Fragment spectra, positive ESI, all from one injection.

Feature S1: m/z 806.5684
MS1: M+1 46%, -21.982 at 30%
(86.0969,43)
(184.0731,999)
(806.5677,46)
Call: Fragments: 184.0731 C5H15NO4P+, 86.0969 C5H12N+. [M+H]+ of PC 38:6, C46H80NO8P. (p = 0.96). tR 22.7 min. Collision energy 25.

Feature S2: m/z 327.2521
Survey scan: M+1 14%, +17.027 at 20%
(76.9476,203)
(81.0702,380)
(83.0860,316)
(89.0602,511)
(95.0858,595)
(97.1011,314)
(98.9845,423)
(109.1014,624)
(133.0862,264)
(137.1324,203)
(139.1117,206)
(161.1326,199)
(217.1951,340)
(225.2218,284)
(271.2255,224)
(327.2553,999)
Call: Main product ions: 109.1014 C8H13+, 95.0858 C7H11+, 81.0702 C6H9+. Ion formula probably C19H35O4+. (p = 0.81). tR 22.7 min. Collision energy 25.

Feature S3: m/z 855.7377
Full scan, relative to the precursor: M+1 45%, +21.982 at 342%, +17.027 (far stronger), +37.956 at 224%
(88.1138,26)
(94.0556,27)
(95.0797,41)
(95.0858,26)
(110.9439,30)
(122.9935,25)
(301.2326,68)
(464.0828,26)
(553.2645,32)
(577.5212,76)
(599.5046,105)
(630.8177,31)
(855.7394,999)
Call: Unassigned. tR 22.7 min. Collision energy 25.

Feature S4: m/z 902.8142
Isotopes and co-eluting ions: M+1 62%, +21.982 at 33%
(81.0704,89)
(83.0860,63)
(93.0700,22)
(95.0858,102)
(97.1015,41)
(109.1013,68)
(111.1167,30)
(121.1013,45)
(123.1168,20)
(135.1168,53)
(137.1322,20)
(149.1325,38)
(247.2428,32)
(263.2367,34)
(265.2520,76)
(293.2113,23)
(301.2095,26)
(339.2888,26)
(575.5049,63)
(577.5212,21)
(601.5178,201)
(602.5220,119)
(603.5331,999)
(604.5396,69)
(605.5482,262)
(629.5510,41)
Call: Assigned ions: 603.5331 C39H71O4+, 601.5178 C39H69O4+. [M+NH4]+ of TG 54:3, C57H104O6 (rule-based lipid annotation). Only the total of carbons and double bonds is known. tR 22.7 min. Collision energy 25.

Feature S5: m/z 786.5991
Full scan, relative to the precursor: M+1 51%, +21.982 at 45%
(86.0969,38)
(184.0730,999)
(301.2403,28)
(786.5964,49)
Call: phosphatidylcholine; PC 36:2; C44H84NO8P; [M+H]+. Sum composition; the individual chains are not resolved. tR 22.7 min. Collision energy 25.

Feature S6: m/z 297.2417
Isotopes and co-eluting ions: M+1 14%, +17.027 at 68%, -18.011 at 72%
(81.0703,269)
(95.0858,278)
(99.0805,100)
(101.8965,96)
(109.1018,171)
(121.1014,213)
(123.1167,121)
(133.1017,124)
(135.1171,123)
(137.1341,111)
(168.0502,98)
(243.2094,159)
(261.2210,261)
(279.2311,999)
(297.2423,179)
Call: Assigned ions: 279.2311 C18H31O2+, 95.0858 C7H11+, 81.0703 C6H9+. Ion formula C18H33O3+; adduct and structure open. (p = 1.00). tR 22.6 min. Collision energy 25.

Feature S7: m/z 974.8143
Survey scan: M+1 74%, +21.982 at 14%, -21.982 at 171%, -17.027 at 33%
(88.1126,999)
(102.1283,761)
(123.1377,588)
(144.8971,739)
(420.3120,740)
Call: Ion formula C63H108NO6+; adduct and structure open. Class: Glycerolipids. (p = 0.97). tR 22.7 min. Collision energy 25.

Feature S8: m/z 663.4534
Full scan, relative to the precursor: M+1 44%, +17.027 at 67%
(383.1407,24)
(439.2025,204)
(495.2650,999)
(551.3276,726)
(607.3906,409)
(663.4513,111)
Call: Fragments: 607.3906 C38H56O4P+, 551.3276 C34H48O4P+, 495.2650 C30H40O4P+, 439.2025 C26H32O4P+. [M+H]+ of Tris(2,4-di-tert-butylphenyl)phosphate (C42H63O4P); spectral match. CC(C)(C)c1ccc(OP(=O)(Oc2ccc(C(C)(C)C)cc2C(C)(C)C)Oc2ccc(C(C)(C)C)cc2C(C)(C)C)c(C(C)(C)C)c1 Regioisomers cannot be ruled out by MS2. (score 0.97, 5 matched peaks). tR 22.7 min. Collision energy 25.

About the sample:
Instrument: Thermo Q Exactive Plus Orbitrap
Method: positive mode, reversed phase C18
Run type: pooled QC
Run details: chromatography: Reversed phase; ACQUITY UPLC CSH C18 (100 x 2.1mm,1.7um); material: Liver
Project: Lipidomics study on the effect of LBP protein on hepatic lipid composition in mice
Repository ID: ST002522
